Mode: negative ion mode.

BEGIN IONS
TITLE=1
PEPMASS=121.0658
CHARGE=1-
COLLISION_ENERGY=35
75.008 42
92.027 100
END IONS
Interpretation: The ion is C8H9O-. RT 505 s.

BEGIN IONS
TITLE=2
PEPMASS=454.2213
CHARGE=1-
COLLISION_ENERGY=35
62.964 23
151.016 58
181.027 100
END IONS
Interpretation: Formula C19H38NO9P ([M-H]-), rings plus double bonds: 2. No structure assigned. RT 525 s.

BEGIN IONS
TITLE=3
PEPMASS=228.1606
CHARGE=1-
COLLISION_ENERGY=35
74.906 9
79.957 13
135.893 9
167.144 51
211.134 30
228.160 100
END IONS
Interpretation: The ion is C12H22NO3-. RT 538 s.

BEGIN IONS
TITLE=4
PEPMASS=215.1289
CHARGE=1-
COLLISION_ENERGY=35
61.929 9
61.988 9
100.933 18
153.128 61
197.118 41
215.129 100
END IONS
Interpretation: The ion is C11H19O4-. RT 550 s.

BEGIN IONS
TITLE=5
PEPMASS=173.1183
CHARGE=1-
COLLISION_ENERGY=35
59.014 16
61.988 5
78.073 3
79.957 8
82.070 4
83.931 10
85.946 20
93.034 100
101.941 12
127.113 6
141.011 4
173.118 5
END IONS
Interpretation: The ion is C9H17O3-. RT 552 s.

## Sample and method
Species: Homo sapiens
Acquired on: Thermo Fusion Tribrid Orbitrap
Preparation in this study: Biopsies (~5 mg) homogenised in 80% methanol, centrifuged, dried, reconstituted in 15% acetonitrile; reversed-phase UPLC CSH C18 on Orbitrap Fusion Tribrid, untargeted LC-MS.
Sample: treatment: none (non-IBD control); clinical group: non-IBD control; material: colon biopsy; factor: Control; sample source: Biopsy
Title: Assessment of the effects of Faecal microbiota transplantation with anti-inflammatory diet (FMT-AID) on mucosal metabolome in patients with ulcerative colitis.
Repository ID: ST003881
